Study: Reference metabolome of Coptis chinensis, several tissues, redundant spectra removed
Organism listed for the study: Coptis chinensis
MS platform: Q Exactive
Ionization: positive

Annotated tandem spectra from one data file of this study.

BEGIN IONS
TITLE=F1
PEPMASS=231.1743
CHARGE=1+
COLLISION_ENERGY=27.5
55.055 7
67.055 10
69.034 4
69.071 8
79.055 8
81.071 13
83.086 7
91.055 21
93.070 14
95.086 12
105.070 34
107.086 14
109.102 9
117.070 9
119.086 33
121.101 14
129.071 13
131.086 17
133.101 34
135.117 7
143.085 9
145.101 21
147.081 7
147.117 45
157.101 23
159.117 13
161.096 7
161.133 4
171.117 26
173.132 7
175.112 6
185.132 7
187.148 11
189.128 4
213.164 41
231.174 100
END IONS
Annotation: Ion formula C16H23O+; adduct and structure open.
Annotated peaks: 55.055 C4H7+; 67.055 C5H7+; 69.034 C4H5O+; 69.071 C5H9+; 79.055 C6H7+; 81.071 C6H9+; 83.086 C6H11+; 91.055 C7H7+; 93.070 C7H9+; 95.086 C7H11+; 105.070 C8H9+; 107.086 C8H11+; 109.102 C8H13+; 117.070 C9H9+; 119.086 C9H11+; 121.101 C9H13+; 129.071 C10H9+; 131.086 C10H11+; 133.101 C10H13+; 135.117 C10H15+; 143.085 C11H11+; 145.101 C11H13+; 147.081 C10H11O+; 147.117 C11H15+; 157.101 C12H13+; 159.117 C12H15+; 161.096 C11H13O+; 161.133 C12H17+; 171.117 C13H15+; 173.132 C13H17+; 175.112 C12H15O+; 185.132 C14H17+; 187.148 C14H19+; 189.128 C13H17O+; 213.164 C16H21+; 231.174 precursor

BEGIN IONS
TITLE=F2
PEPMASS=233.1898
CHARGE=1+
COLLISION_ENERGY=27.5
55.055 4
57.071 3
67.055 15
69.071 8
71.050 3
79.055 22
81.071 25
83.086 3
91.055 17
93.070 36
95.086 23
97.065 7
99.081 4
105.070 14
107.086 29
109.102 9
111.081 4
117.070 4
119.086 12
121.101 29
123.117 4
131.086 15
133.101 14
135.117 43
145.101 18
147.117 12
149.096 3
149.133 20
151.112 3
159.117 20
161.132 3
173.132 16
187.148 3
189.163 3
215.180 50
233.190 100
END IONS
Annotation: Ion formula C16H25O+; adduct and structure open.
Annotated peaks: 55.055 C4H7+; 57.071 C4H9+; 67.055 C5H7+; 69.071 C5H9+; 71.050 C4H7O+; 79.055 C6H7+; 81.071 C6H9+; 83.086 C6H11+; 91.055 C7H7+; 93.070 C7H9+; 95.086 C7H11+; 97.065 C6H9O+; 99.081 C6H11O+; 105.070 C8H9+; 107.086 C8H11+; 109.102 C8H13+; 111.081 C7H11O+; 117.070 C9H9+; 119.086 C9H11+; 121.101 C9H13+; 123.117 C9H15+; 131.086 C10H11+; 133.101 C10H13+; 135.117 C10H15+; 145.101 C11H13+; 147.117 C11H15+; 149.096 C10H13O+; 149.133 C11H17+; 151.112 C10H15O+; 159.117 C12H15+; 161.132 C12H17+; 173.132 C13H17+; 187.148 C14H19+; 189.163 C14H21+; 215.180 C16H23+; 233.190 precursor

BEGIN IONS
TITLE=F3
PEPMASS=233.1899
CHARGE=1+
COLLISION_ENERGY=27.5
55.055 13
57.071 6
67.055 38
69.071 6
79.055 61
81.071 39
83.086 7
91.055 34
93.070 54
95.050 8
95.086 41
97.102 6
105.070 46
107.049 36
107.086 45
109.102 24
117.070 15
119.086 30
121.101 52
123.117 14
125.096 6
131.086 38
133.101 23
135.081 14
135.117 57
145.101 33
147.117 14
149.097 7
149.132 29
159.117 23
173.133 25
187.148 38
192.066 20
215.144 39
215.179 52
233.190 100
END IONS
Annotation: Ion formula C16H25O+; adduct and structure open.
Annotated peaks: 55.055 C4H7+; 57.071 C4H9+; 67.055 C5H7+; 69.071 C5H9+; 79.055 C6H7+; 81.071 C6H9+; 83.086 C6H11+; 91.055 C7H7+; 93.070 C7H9+; 95.050 C6H7O+; 95.086 C7H11+; 97.102 C7H13+; 105.070 C8H9+; 107.049 C7H7O+; 107.086 C8H11+; 109.102 C8H13+; 117.070 C9H9+; 119.086 C9H11+; 121.101 C9H13+; 123.117 C9H15+; 125.096 C8H13O+; 131.086 C10H11+; 133.101 C10H13+; 135.081 C9H11O+; 135.117 C10H15+; 145.101 C11H13+; 147.117 C11H15+; 149.097 C10H13O+; 149.132 C11H17+; 159.117 C12H15+; 173.133 C13H17+; 187.148 C14H19+; 215.179 C16H23+; 233.190 precursor

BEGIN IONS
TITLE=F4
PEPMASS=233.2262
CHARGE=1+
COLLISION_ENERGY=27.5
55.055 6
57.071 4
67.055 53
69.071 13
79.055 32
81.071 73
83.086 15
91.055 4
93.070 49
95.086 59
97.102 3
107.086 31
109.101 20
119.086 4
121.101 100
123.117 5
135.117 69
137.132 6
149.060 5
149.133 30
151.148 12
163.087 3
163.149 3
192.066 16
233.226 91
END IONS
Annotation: Ion formula C17H29+; adduct and structure open.
Annotated peaks: 55.055 C4H7+; 57.071 C4H9+; 67.055 C5H7+; 69.071 C5H9+; 79.055 C6H7+; 81.071 C6H9+; 83.086 C6H11+; 91.055 C7H7+; 93.070 C7H9+; 95.086 C7H11+; 107.086 C8H11+; 109.101 C8H13+; 121.101 C9H13+; 123.117 C9H15+; 135.117 C10H15+; 137.132 C10H17+; 149.133 C11H17+; 151.148 C11H19+; 233.226 precursor
Candidates for C17H30O [M+H-H2O]+, with the chance of each: 11% heptadeca-7,9,12-trien-6-ol, CCCCC=CCC=CC=CC(O)CCCCC; 4% C=CCCCCCC(O)C=CC=CCCCCC (in silico); 85% not listed

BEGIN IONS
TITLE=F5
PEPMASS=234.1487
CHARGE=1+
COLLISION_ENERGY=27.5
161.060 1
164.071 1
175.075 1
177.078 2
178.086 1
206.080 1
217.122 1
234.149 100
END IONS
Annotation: Ion formula C14H20NO2+; adduct and structure open.
Annotated peaks: 161.060 C10H9O2+; 164.071 C9H10NO2+; 175.075 C11H11O2+; 177.078 C10H11NO2+•; 178.086 C10H12NO2+; 217.122 C14H17O2+; 234.149 precursor

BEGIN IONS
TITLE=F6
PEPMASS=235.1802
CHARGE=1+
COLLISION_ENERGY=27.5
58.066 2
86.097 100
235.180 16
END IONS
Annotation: Likely formula C14H22N2O ([M+H]+, ion C14H23N2O+).
Annotated peaks: 86.097 C5H12N+; 235.180 precursor

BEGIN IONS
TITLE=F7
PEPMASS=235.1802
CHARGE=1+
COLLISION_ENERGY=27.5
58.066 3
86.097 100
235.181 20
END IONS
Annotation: Likely formula C14H22N2O ([M+H]+, ion C14H23N2O+).
Annotated peaks: 86.097 C5H12N+; 235.181 precursor

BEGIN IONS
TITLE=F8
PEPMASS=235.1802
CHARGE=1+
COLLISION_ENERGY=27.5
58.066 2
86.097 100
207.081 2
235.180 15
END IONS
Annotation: Likely formula C14H22N2O ([M+H]+, ion C14H23N2O+).
Annotated peaks: 86.097 C5H12N+; 235.180 precursor

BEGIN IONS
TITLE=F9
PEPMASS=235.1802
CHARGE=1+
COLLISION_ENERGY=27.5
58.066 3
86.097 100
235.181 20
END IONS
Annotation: Likely formula C14H22N2O ([M+H]+, ion C14H23N2O+).
Annotated peaks: 86.097 C5H12N+; 235.181 precursor

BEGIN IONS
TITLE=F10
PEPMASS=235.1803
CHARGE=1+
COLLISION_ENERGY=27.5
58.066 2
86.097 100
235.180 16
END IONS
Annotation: Likely formula C14H22N2O ([M+H]+, ion C14H23N2O+).
Annotated peaks: 86.097 C5H12N+; 235.180 precursor

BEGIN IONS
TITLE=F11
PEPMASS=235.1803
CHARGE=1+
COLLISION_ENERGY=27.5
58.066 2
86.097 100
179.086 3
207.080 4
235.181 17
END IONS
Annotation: Likely formula C14H22N2O ([M+H]+, ion C14H23N2O+).
Annotated peaks: 86.097 C5H12N+; 235.181 precursor

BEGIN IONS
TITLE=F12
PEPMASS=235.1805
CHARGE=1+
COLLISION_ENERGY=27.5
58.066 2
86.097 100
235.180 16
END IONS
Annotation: Likely formula C14H22N2O ([M+H]+, ion C14H23N2O+).
Annotated peaks: 86.097 C5H12N+; 235.180 precursor

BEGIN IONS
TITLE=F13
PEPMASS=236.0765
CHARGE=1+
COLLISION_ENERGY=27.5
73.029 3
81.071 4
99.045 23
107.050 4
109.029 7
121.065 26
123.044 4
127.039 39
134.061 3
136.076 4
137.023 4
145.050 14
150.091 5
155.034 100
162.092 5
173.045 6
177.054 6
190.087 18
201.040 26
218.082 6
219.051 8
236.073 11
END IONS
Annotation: Likely formula C8H10O7 ([M+NH4]+, ion C8H14NO7+).
Annotated peaks: 81.071 C6H9+; 99.045 C5H7O2+; 107.050 C7H7O+; 109.029 C6H5O2+; 127.039 C6H7O3+; 137.023 C7H5O3+; 145.050 C6H9O4+; 155.034 C7H7O4+; 173.045 C7H9O5+; 201.040 C8H9O6+; 219.051 C8H11O7+

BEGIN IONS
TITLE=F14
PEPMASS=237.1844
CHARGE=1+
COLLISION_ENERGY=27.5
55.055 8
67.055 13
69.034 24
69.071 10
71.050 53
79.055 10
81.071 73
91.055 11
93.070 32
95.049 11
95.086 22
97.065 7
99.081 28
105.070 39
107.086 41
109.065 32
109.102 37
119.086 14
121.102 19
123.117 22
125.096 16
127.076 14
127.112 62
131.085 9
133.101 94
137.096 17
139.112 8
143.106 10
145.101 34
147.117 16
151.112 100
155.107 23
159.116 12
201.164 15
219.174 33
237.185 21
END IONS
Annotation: Ion formula C15H25O2+; adduct and structure open.
Annotated peaks: 55.055 C4H7+; 67.055 C5H7+; 69.034 C4H5O+; 69.071 C5H9+; 71.050 C4H7O+; 79.055 C6H7+; 81.071 C6H9+; 91.055 C7H7+; 93.070 C7H9+; 95.049 C6H7O+; 95.086 C7H11+; 97.065 C6H9O+; 99.081 C6H11O+; 105.070 C8H9+; 107.086 C8H11+; 109.065 C7H9O+; 109.102 C8H13+; 119.086 C9H11+; 121.102 C9H13+; 123.117 C9H15+; 125.096 C8H13O+; 127.076 C7H11O2+; 127.112 C8H15O+; 133.101 C10H13+; 137.096 C9H13O+; 139.112 C9H15O+; 143.106 C8H15O2+; 147.117 C11H15+; 151.112 C10H15O+; 155.107 C9H15O2+; 159.116 C12H15+; 201.164 C15H21+; 219.174 C15H23O+; 237.185 precursor

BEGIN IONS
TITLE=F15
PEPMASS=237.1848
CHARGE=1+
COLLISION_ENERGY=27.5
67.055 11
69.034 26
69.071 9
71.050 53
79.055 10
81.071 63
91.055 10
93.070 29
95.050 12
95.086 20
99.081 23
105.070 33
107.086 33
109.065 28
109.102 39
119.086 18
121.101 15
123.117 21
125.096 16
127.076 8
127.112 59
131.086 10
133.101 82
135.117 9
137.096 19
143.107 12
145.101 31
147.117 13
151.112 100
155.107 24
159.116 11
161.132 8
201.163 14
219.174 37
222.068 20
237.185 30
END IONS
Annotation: Ion formula C15H25O2+; adduct and structure open.
Annotated peaks: 67.055 C5H7+; 69.034 C4H5O+; 69.071 C5H9+; 71.050 C4H7O+; 79.055 C6H7+; 81.071 C6H9+; 91.055 C7H7+; 93.070 C7H9+; 95.050 C6H7O+; 95.086 C7H11+; 99.081 C6H11O+; 105.070 C8H9+; 107.086 C8H11+; 109.065 C7H9O+; 109.102 C8H13+; 119.086 C9H11+; 121.101 C9H13+; 123.117 C9H15+; 125.096 C8H13O+; 127.076 C7H11O2+; 127.112 C8H15O+; 133.101 C10H13+; 135.117 C10H15+; 137.096 C9H13O+; 143.107 C8H15O2+; 147.117 C11H15+; 151.112 C10H15O+; 155.107 C9H15O2+; 159.116 C12H15+; 161.132 C12H17+; 201.163 C15H21+; 219.174 C15H23O+; 237.185 precursor

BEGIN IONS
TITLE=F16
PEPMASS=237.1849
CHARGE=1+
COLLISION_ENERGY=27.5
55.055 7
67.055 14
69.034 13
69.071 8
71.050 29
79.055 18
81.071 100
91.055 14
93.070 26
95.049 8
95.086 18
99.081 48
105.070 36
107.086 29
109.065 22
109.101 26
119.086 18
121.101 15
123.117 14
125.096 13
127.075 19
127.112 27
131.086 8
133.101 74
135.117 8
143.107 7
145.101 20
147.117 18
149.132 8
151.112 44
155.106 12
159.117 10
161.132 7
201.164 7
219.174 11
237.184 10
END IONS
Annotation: Ion formula C15H25O2+; adduct and structure open.
Annotated peaks: 55.055 C4H7+; 67.055 C5H7+; 69.034 C4H5O+; 69.071 C5H9+; 71.050 C4H7O+; 79.055 C6H7+; 81.071 C6H9+; 91.055 C7H7+; 93.070 C7H9+; 95.049 C6H7O+; 95.086 C7H11+; 99.081 C6H11O+; 105.070 C8H9+; 107.086 C8H11+; 109.065 C7H9O+; 109.101 C8H13+; 119.086 C9H11+; 121.101 C9H13+; 123.117 C9H15+; 125.096 C8H13O+; 127.075 C7H11O2+; 127.112 C8H15O+; 133.101 C10H13+; 135.117 C10H15+; 143.107 C8H15O2+; 147.117 C11H15+; 149.132 C11H17+; 151.112 C10H15O+; 155.106 C9H15O2+; 159.117 C12H15+; 161.132 C12H17+; 201.164 C15H21+; 219.174 C15H23O+; 237.184 precursor

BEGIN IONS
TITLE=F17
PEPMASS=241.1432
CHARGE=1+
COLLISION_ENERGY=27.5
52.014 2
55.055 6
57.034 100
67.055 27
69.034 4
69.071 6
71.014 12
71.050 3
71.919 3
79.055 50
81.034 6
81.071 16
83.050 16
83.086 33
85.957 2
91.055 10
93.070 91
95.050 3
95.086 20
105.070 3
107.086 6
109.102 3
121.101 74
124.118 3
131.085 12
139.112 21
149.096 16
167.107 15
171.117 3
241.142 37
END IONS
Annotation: Ion formula C13H21O4+; adduct and structure open.
Annotated peaks: 55.055 C4H7+; 57.034 C3H5O+; 67.055 C5H7+; 69.071 C5H9+; 71.014 C3H3O2+; 79.055 C6H7+; 81.034 C5H5O+; 81.071 C6H9+; 83.050 C5H7O+; 83.086 C6H11+; 91.055 C7H7+; 93.070 C7H9+; 95.086 C7H11+; 107.086 C8H11+; 121.101 C9H13+; 131.085 C10H11+; 139.112 C9H15O+; 149.096 C10H13O+; 167.107 C10H15O2+; 241.142 precursor

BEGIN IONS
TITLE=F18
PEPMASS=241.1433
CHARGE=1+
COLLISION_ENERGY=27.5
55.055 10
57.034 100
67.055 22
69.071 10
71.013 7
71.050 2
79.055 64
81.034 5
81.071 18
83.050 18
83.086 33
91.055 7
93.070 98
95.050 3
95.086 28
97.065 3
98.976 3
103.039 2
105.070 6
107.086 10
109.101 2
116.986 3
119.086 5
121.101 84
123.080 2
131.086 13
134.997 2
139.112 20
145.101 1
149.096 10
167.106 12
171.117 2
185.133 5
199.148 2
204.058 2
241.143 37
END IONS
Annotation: Ion formula C13H21O4+; adduct and structure open.
Annotated peaks: 55.055 C4H7+; 57.034 C3H5O+; 67.055 C5H7+; 69.071 C5H9+; 71.013 C3H3O2+; 79.055 C6H7+; 81.034 C5H5O+; 81.071 C6H9+; 83.050 C5H7O+; 83.086 C6H11+; 91.055 C7H7+; 93.070 C7H9+; 95.086 C7H11+; 105.070 C8H9+; 107.086 C8H11+; 119.086 C9H11+; 121.101 C9H13+; 131.086 C10H11+; 139.112 C9H15O+; 149.096 C10H13O+; 167.106 C10H15O2+; 241.143 precursor
